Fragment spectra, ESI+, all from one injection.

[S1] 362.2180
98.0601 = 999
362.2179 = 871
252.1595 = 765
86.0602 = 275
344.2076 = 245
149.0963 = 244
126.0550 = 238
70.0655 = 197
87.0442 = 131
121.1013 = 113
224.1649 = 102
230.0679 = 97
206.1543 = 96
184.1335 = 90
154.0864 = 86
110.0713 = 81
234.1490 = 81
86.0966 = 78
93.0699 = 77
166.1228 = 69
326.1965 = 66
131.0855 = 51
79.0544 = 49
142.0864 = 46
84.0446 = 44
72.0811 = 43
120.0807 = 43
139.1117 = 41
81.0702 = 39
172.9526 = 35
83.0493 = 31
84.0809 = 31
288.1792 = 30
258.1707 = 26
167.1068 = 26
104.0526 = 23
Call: Best formula C17H31NO7 as [M+H]+; not identified further. tR 464 s.
Assigned peaks: m/z 70.0655 C4H8N+; m/z 72.0811 C4H10N+; m/z 79.0544 C6H7+; m/z 84.0446 C4H6NO+; m/z 86.0602 C4H8NO+; m/z 86.0966 C5H12N+; m/z 87.0442 C4H7O2+; m/z 93.0699 C7H9+; m/z 98.0601 C5H8NO+; m/z 120.0807 C8H10N+; m/z 121.1013 C9H13+; m/z 126.0550 C6H8NO2+; m/z 131.0855 C10H11+; m/z 139.1117 C9H15O+; m/z 142.0864 C7H12NO2+; m/z 149.0963 C10H13O+; m/z 154.0864 C8H12NO2+; m/z 166.1228 C10H16NO+ (C7H16O6 lost); m/z 184.1335 C10H18NO2+ (C7H14O5 lost); m/z 224.1649 C13H22NO2+ (C4H10O5 lost); m/z 234.1490 C14H20NO2+ (C3H12O5 lost); m/z 252.1595 C14H22NO3+ (C3H10O4 lost); m/z 326.1965 C17H28NO5+ (2 H2O lost); m/z 344.2076 C17H30NO6+ (H2O lost); m/z 362.2179 C17H32NO7+ precursor

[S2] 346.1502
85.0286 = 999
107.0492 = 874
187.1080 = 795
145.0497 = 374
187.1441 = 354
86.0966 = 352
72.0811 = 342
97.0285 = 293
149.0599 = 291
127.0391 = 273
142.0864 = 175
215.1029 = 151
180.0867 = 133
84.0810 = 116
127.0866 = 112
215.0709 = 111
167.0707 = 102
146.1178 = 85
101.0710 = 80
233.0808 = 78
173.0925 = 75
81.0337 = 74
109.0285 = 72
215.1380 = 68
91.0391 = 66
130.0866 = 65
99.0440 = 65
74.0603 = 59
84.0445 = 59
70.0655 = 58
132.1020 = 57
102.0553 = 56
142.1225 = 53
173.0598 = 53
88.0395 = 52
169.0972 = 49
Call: Ion formula C15H24NO8+; adduct and structure open. Likely class: Organooxygen compounds. tR 475 s.
Assigned peaks: m/z 81.0337 C5H5O+; m/z 85.0286 C4H5O2+; m/z 91.0391 C3H7O3+; m/z 97.0285 C5H5O2+; m/z 99.0440 C5H7O2+; m/z 107.0492 C7H7O+; m/z 109.0285 C6H5O2+; m/z 127.0391 C6H7O3+; m/z 145.0497 C6H9O4+; m/z 149.0599 C9H9O2+ (C6H15NO6 lost); m/z 167.0707 C9H11O3+ (C6H13NO5 lost); m/z 173.0598 C11H9O2+ (C4H15NO6 lost); m/z 180.0867 C6H14NO5+ (C9H10O3 lost); m/z 215.0709 C13H11O3+ (C2H13NO5 lost); m/z 233.0808 C13H13O4+ (C2H11NO4 lost)

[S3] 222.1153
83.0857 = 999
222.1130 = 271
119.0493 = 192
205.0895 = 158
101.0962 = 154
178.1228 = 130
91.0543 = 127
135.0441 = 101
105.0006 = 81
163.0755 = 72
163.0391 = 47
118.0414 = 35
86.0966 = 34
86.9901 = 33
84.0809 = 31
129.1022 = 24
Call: Ion formula C9H20NO3S+; adduct and structure open. Likely class: Carboxylic acids and derivatives. tR 462 s.
Assigned peaks: m/z 83.0857 C6H11+ (C3H9NO3S lost); m/z 91.0543 C7H7+ (C2H13NO3S lost); m/z 101.0962 C6H13O+ (C3H7NO2S lost); m/z 105.0006 C3H5O2S+ (C6H15NO lost); m/z 119.0493 C8H7O+ (CH13NO2S lost); m/z 205.0895 C9H17O3S+ (NH3 lost)

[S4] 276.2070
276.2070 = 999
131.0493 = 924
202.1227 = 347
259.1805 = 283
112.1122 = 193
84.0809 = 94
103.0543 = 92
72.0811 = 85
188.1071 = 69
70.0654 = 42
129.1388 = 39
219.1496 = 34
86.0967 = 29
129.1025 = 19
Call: Ion C16H26N3O+, likely [M+H]+ of C16H25N3O; structure open. Likely class: Benzene and substituted derivatives. tR 456 s.
Candidates for C16H25N3O [M+H]+, with the chance of each: N-[4-(3-aminopropylamino)butyl]-3-phenylprop-2-enamide, NCCCNCCCCNC(=O)C=Cc1ccccc1 (in silico) 0.22; other 0.78
Assigned peaks: m/z 70.0654 C4H8N+; m/z 72.0811 C4H10N+; m/z 84.0809 C5H10N+ (C11H16N2O lost); m/z 103.0543 C8H7+ (C8H19N3O lost); m/z 112.1122 C7H14N+ (C9H12N2O lost); m/z 129.1388 C7H17N2+ (C9H9NO lost); m/z 131.0493 C9H7O+ (C7H19N3 lost); m/z 188.1071 C12H14NO+ (C4H12N2 lost); m/z 202.1227 C13H16NO+ (C3H10N2 lost); m/z 259.1805 C16H23N2O+ (NH3 lost); m/z 276.2070 C16H26N3O+ precursor

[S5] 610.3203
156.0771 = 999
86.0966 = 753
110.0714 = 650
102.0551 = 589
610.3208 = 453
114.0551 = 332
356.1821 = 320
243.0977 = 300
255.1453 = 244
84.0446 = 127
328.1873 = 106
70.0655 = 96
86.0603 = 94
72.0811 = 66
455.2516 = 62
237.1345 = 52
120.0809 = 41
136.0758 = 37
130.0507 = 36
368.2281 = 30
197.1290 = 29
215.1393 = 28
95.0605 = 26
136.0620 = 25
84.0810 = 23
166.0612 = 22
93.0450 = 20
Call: Ion C27H44N7O9+, likely [M+H]+ of C27H43N7O9; structure open. Likely class: Carboxylic acids and derivatives. tR 474 s.
Assigned peaks: m/z 70.0655 C4H8N+; m/z 72.0811 C4H10N+; m/z 84.0446 C4H6NO+; m/z 86.0603 C4H8NO+; m/z 86.0966 C5H12N+; m/z 102.0551 C4H8NO2+; m/z 110.0714 C5H8N3+; m/z 114.0551 C5H8NO2+; m/z 120.0809 C8H10N+; m/z 156.0771 C6H10N3O2+; m/z 243.0977 C10H15N2O5+; m/z 255.1453 C11H19N4O3+; m/z 455.2516 C21H35N4O7+ (C6H9N3O2 lost); m/z 610.3208 C27H44N7O9+ precursor

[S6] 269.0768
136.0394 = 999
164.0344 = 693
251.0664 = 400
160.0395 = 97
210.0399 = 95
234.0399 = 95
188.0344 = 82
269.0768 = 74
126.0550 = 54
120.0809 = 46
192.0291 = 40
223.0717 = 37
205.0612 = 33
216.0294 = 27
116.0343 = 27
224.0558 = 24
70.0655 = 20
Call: Ion C11H13N2O6+, likely [M+H]+ of C11H12N2O6; structure open. tR 474 s.
Candidates for C11H12N2O6 [M+H]+, with the chance of each: 3-[(2-amino-3-carboxypropanoyl)amino]-4-hydroxybenzoic acid, NC(CC(=O)O)C(=O)Nc1cc(C(=O)O)ccc1O 0.07; NC(=O)CC(Nc1cc(C(=O)O)ccc1O)C(=O)O (in silico) 0.07; NC(=O)CC(Nc1c(O)cccc1C(=O)O)C(=O)O (in silico) 0.05; other 0.81
Assigned peaks: m/z 120.0809 C8H10N+ (C3H3NO6 lost); m/z 126.0550 C6H8NO2+ (C5H5NO4 lost); m/z 136.0394 C7H6NO2+ (C4H7NO4 lost); m/z 160.0395 C9H6NO2+ (C2H7NO4 lost); m/z 164.0344 C8H6NO3+ (C3H7NO3 lost); m/z 188.0344 C10H6NO3+ (CH7NO3 lost); m/z 210.0399 C9H8NO5+ (C2H5NO lost); m/z 234.0399 C11H8NO5+ (H2O + NH3 lost); m/z 251.0664 C11H11N2O5+ (H2O lost); m/z 269.0768 C11H13N2O6+ precursor

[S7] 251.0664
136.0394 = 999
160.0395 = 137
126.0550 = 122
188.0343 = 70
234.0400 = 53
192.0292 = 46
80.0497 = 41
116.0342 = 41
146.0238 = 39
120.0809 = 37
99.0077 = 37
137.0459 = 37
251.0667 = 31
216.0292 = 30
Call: Ion formula C11H11N2O5+; adduct and structure open. Possibly an in-source product of S6. tR 478 s.
Assigned peaks: m/z 80.0497 C5H6N+ (C6H5NO5 lost); m/z 116.0342 C4H6NO3+ (C7H5NO2 lost); m/z 126.0550 C6H8NO2+ (C5H3NO3 lost); m/z 136.0394 C7H6NO2+ (C4H5NO3 lost); m/z 160.0395 C9H6NO2+ (C2H5NO3 lost); m/z 188.0343 C10H6NO3+ (CH5NO2 lost); m/z 192.0292 C9H6NO4+ (C2H5NO lost); m/z 234.0400 C11H8NO5+ (NH3 lost); m/z 251.0667 C11H11N2O5+ precursor

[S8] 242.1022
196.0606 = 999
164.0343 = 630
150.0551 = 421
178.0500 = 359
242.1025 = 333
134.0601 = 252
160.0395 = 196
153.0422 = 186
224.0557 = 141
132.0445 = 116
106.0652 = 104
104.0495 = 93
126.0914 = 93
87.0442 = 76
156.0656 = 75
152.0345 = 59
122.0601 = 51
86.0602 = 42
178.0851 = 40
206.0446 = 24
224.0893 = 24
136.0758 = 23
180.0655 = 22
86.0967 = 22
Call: Ion C11H16NO5+, likely [M+H]+ of C11H15NO5; structure open. tR 481 s.
Assigned peaks: m/z 86.0602 C4H8NO+ (C7H8O4 lost); m/z 87.0442 C4H7O2+ (C7H9NO3 lost); m/z 104.0495 C7H6N+ (C4H10O5 lost); m/z 106.0652 C7H8N+ (C4H8O5 lost); m/z 122.0601 C7H8NO+ (C4H8O4 lost); m/z 126.0914 C7H12NO+ (C4H4O4 lost); m/z 132.0445 C8H6NO+ (C3H10O4 lost); m/z 134.0601 C8H8NO+ (C3H8O4 lost); m/z 150.0551 C8H8NO2+ (C3H8O3 lost); m/z 152.0345 C7H6NO3+ (C4H10O2 lost); m/z 153.0422 C7H7NO3+•; m/z 156.0656 C7H10NO3+ (C4H6O2 lost); m/z 160.0395 C9H6NO2+ (C2H10O3 lost); m/z 164.0343 C8H6NO3+ (C3H10O2 lost); m/z 178.0500 C9H8NO3+ (C2H8O2 lost); m/z 196.0606 C9H10NO4+ (C2H6O lost); m/z 242.1025 C11H16NO5+ precursor

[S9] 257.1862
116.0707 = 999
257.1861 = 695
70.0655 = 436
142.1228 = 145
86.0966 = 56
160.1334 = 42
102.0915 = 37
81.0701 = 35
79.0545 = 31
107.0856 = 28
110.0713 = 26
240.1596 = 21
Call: Ion C13H25N2O3+, likely [M+H]+ of C13H24N2O3; structure open. Likely class: Carboxylic acids and derivatives. tR 461 s.
Candidates for C13H24N2O3 [M+H]+, with the chance of each: NCCCCCCCC(=O)N1CCCC1C(=O)O (in silico) 0.22; other 0.78
Assigned peaks: m/z 70.0655 C4H8N+ (C9H17NO3 lost); m/z 86.0966 C5H12N+ (C8H13NO3 lost); m/z 116.0707 C5H10NO2+ (C8H15NO lost); m/z 142.1228 C8H16NO+ (C5H9NO2 lost); m/z 160.1334 C8H18NO2+ (C5H7NO lost); m/z 257.1861 C13H25N2O3+ precursor

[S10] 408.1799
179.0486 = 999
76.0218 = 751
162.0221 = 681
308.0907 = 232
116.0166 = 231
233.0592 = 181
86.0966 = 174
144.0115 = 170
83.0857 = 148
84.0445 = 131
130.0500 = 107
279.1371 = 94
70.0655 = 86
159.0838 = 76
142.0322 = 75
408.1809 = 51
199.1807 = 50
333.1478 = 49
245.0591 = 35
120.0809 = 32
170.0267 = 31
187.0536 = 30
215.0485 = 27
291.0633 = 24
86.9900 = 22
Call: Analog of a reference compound (CCCCCCCCCC(=O)NC(CCC(=O)NC(CS)C(=O)NCC(=O)O)C(=O)O); mass difference -54.0470, -C4H6. Formula C16H29N3O7S, [M+H]+. The link is tentative. tR 481 s.
Assigned peaks: m/z 76.0218 C2H6NS+; m/z 83.0857 C6H11+; m/z 84.0445 C4H6NO+; m/z 86.9900 C3H3OS+; m/z 116.0166 C4H6NOS+; m/z 130.0500 C5H8NO3+; m/z 142.0322 C6H8NOS+; m/z 144.0115 C5H6NO2S+; m/z 159.0838 C8H15OS+; m/z 162.0221 C5H8NO3S+; m/z 170.0267 C7H8NO2S+; m/z 233.0592 C8H13N2O4S+ (C8H17NO3 lost); m/z 245.0591 C9H13N2O4S+ (C7H17NO3 lost); m/z 279.1371 C11H23N2O4S+ (C5H7NO3 lost); m/z 308.0907 C10H18N3O6S+ (C6H12O lost); m/z 333.1478 C14H25N2O5S+ (C2H5NO2 lost); m/z 408.1809 C16H30N3O7S+ precursor

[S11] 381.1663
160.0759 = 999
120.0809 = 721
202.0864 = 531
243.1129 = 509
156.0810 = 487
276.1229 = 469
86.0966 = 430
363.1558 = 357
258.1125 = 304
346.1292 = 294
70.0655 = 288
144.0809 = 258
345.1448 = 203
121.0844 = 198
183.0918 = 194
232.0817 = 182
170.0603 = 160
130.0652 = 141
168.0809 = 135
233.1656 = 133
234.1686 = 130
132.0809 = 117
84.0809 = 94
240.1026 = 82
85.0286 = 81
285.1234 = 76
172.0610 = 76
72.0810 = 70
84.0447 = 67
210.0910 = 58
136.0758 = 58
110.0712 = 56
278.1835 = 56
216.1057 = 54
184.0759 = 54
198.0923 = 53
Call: Ion C18H25N2O7+, likely [M+H]+ of C18H24N2O7; structure open. tR 474 s.
Candidates for C18H24N2O7 [M+H]+, with the chance of each: COC(=O)C(N)Cc1cn(C2OC(CO)C(O)C(O)C2O)c2ccccc12 (in silico) 0.10; CNC(Cc1c(C2OC(CO)C(O)C(O)C2O)[nH]c2ccccc12)C(=O)O 0.05; COC(=O)C(N)Cc1c(C2OC(CO)C(O)C(O)C2O)[nH]c2ccccc12 (in silico) 0.04; other 0.81
Assigned peaks: m/z 70.0655 C4H8N+; m/z 72.0810 C4H10N+; m/z 84.0447 C4H6NO+; m/z 84.0809 C5H10N+; m/z 85.0286 C4H5O2+; m/z 86.0966 C5H12N+; m/z 120.0809 C8H10N+; m/z 130.0652 C9H8N+; m/z 132.0809 C9H10N+; m/z 136.0758 C8H10NO+; m/z 144.0809 C10H10N+; m/z 156.0810 C11H10N+; m/z 160.0759 C10H10NO+; m/z 168.0809 C12H10N+; m/z 170.0603 C11H8NO+; m/z 172.0610 C7H10NO4+; m/z 183.0918 C12H11N2+ (C6H14O7 lost); m/z 184.0759 C12H10NO+ (C6H15NO6 lost); m/z 198.0923 C13H12NO+ (C5H13NO6 lost); m/z 202.0864 C12H12NO2+ (C6H13NO5 lost); m/z 232.0817 C9H14NO6+ (C9H11NO lost); m/z 233.1656 C14H21N2O+ (C4H4O6 lost); m/z 240.1026 C15H14NO2+ (C3H11NO5 lost); m/z 243.1129 C14H15N2O2+ (C4H10O5 lost); m/z 258.1125 C15H16NO3+ (C3H9NO4 lost); m/z 276.1229 C15H18NO4+ (C3H7NO3 lost); m/z 285.1234 C16H17N2O3+ (C2H8O4 lost); m/z 345.1448 C18H21N2O5+ (2 H2O lost); m/z 346.1292 C18H20NO6+ (H2O + NH3 lost); m/z 363.1558 C18H23N2O6+ (H2O lost)

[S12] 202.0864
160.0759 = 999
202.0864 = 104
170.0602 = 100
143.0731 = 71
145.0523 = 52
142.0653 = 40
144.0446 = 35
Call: Ion formula C12H12NO2+; adduct and structure open. tR 476 s.
Assigned peaks: m/z 142.0653 C10H8N+ (C2H4O2 lost); m/z 160.0759 C10H10NO+ (C2H2O lost); m/z 170.0602 C11H8NO+ (CH4O lost); m/z 202.0864 C12H12NO2+ precursor

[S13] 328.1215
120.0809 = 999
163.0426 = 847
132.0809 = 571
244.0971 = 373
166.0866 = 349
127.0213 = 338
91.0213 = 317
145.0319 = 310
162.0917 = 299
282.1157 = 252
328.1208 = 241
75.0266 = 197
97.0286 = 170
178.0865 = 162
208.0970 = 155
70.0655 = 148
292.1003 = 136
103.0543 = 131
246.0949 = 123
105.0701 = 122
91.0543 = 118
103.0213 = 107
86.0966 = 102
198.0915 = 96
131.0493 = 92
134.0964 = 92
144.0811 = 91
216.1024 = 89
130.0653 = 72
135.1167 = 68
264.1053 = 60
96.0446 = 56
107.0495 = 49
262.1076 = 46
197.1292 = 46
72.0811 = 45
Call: Ion C15H22NO5S+, likely [M+H]+ of C15H21NO5S; structure open. tR 484 s.
Assigned peaks: m/z 70.0655 C4H8N+; m/z 72.0811 C4H10N+; m/z 75.0266 C3H7S+; m/z 86.0966 C5H12N+; m/z 91.0213 C3H7OS+; m/z 91.0543 C7H7+; m/z 96.0446 C5H6NO+; m/z 97.0286 C5H5O2+; m/z 103.0213 C4H7OS+; m/z 103.0543 C8H7+; m/z 105.0701 C8H9+; m/z 107.0495 C7H7O+; m/z 120.0809 C8H10N+; m/z 127.0213 C6H7OS+; m/z 130.0653 C9H8N+ (C6H14O5S lost); m/z 131.0493 C9H7O+ (C6H15NO4S lost); m/z 132.0809 C9H10N+ (C6H12O5S lost); m/z 134.0964 C9H12N+ (C6H10O5S lost); m/z 135.1167 C10H15+ (C5H7NO5S lost); m/z 144.0811 C10H10N+ (C5H12O5S lost); m/z 145.0319 C6H9O2S+ (C9H13NO3 lost); m/z 162.0917 C10H12NO+ (C5H10O4S lost); m/z 163.0426 C6H11O3S+ (C9H11NO2 lost); m/z 166.0866 C9H12NO2+ (C6H10O3S lost); m/z 178.0865 C10H12NO2+ (C5H10O3S lost); m/z 198.0915 C13H12NO+ (C2H10O4S lost); m/z 208.0970 C11H14NO3+ (C4H8O2S lost); m/z 216.1024 C13H14NO2+ (C2H8O3S lost); m/z 244.0971 C14H14NO3+ (CH8O2S lost); m/z 246.0949 C14H16NOS+ (CH6O4 lost); m/z 262.1076 C14H16NO4+ (CH6OS lost); m/z 264.1053 C14H18NO2S+ (CH2O2 + H2O lost); m/z 282.1157 C14H20NO3S+ (CH2O2 lost); m/z 292.1003 C15H18NO3S+ (2 H2O lost); m/z 328.1208 C15H22NO5S+ precursor

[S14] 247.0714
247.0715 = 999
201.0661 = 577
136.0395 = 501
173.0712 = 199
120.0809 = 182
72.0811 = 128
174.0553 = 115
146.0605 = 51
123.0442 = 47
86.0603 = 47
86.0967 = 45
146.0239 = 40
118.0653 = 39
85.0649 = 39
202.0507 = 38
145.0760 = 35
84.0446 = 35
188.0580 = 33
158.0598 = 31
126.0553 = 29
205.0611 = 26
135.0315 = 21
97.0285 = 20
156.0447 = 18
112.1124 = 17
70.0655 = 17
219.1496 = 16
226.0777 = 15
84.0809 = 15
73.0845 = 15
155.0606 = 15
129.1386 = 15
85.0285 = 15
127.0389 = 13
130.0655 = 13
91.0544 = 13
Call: Ion formula C12H11N2O4+; adduct and structure open. tR 486 s.
Assigned peaks: m/z 84.0446 C4H6NO+ (C8H5NO3 lost); m/z 118.0653 C8H8N+ (C4H3NO4 lost); m/z 123.0442 C7H7O2+ (C5H4N2O2 lost); m/z 126.0553 C6H8NO2+ (C6H3NO2 lost); m/z 136.0395 C7H6NO2+ (C5H5NO2 lost); m/z 145.0760 C9H9N2+ (C3H2O4 lost); m/z 146.0605 C9H8NO+ (C3H3NO3 lost); m/z 158.0598 C10H8NO+ (C2H3NO3 lost); m/z 173.0712 C10H9N2O+ (C2H2O3 lost); m/z 174.0553 C10H8NO2+ (C2H3NO2 lost); m/z 201.0661 C11H9N2O2+ (CH2O2 lost); m/z 202.0507 C11H8NO3+ (CH3NO lost); m/z 205.0611 C10H9N2O3+ (C2H2O lost); m/z 247.0715 C12H11N2O4+ precursor

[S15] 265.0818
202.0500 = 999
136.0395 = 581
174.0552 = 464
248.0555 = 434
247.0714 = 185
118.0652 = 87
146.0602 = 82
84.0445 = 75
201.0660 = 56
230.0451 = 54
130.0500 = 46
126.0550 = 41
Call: Ion formula C12H13N2O5+; adduct and structure open. Likely class: Carboxylic acids and derivatives. tR 485 s.
Assigned peaks: m/z 84.0445 C4H6NO+ (C8H7NO4 lost); m/z 118.0652 C8H8N+ (C4H5NO5 lost); m/z 126.0550 C6H8NO2+ (C6H5NO3 lost); m/z 130.0500 C5H8NO3+ (C7H5NO2 lost); m/z 136.0395 C7H6NO2+ (C5H7NO3 lost); m/z 146.0602 C9H8NO+ (C3H5NO4 lost); m/z 174.0552 C10H8NO2+ (C2H5NO3 lost); m/z 201.0660 C11H9N2O2+ (CH2O2 + H2O lost); m/z 202.0500 C11H8NO3+ (CH5NO2 lost); m/z 230.0451 C12H8NO4+ (H2O + NH3 lost); m/z 247.0714 C12H11N2O4+ (H2O lost); m/z 248.0555 C12H10NO5+ (NH3 lost)

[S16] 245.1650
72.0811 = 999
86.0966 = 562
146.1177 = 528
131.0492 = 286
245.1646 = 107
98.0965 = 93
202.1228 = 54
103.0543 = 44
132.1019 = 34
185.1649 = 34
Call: Ion formula C15H21N2O+; adduct and structure open. tR 482 s.
Candidates for C15H20N2O [M+H]+, with the chance of each: N-(1-methylpiperidin-4-yl)-3-phenylprop-2-enamide, CN1CCC(NC(=O)C=Cc2ccccc2)CC1 0.31; other 0.69
Assigned peaks: m/z 72.0811 C4H10N+ (C11H11NO lost); m/z 86.0966 C5H12N+ (C10H9NO lost); m/z 98.0965 C6H12N+ (C9H9NO lost); m/z 103.0543 C8H7+ (C7H14N2O lost); m/z 131.0492 C9H7O+ (C6H14N2 lost); m/z 202.1228 C13H16NO+ (C2H5N lost); m/z 245.1646 C15H21N2O+ precursor

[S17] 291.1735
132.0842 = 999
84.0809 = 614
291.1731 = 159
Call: Ion C13H27N2O3S+, likely [M+H]+ of C13H26N2O3S; structure open. Likely class: Carboxylic acids and derivatives. tR 469 s.
Assigned peaks: m/z 84.0809 C5H10N+; m/z 132.0842 C6H14NS+ (C7H13NO3 lost); m/z 291.1731 C13H27N2O3S+ precursor

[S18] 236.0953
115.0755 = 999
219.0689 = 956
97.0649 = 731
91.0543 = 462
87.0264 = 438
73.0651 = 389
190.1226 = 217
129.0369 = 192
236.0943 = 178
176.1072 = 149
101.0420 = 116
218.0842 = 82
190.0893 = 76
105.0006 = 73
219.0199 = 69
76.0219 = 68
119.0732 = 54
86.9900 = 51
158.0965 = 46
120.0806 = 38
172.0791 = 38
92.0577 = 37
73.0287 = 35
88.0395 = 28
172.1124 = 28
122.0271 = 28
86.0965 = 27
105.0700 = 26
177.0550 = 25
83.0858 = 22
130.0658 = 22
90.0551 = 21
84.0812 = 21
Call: Ion formula C9H18NO4S+; adduct and structure open. Likely class: Carboxylic acids and derivatives. tR 476 s.
Assigned peaks: m/z 73.0651 C4H9O+ (C5H9NO3S lost); m/z 76.0219 C2H6NS+ (C7H12O4 lost); m/z 86.9900 C3H3OS+ (C6H15NO3 lost); m/z 87.0264 C4H7S+ (C5H11NO4 lost); m/z 91.0543 C7H7+ (C2H11NO4S lost); m/z 97.0649 C6H9O+ (C3H9NO3S lost); m/z 101.0420 C5H9S+ (C4H9NO4 lost); m/z 105.0006 C3H5O2S+ (C6H13NO2 lost); m/z 115.0755 C6H11O2+ (C3H7NO2S lost); m/z 129.0369 C6H9OS+ (C3H9NO3 lost); m/z 190.0893 C8H16NO2S+ (CH2O2 lost); m/z 218.0842 C9H16NO3S+ (H2O lost); m/z 219.0689 C9H15O4S+ (NH3 lost); m/z 236.0943 C9H18NO4S+ precursor

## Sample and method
Sample origin: Solanum lycopersicum
Mass spectrometer: Q Exactive
Extract: methanol-water (1:1)
Material: Seed
Method: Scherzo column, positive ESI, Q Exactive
Data set: Tomato Endophyte Positive Mode
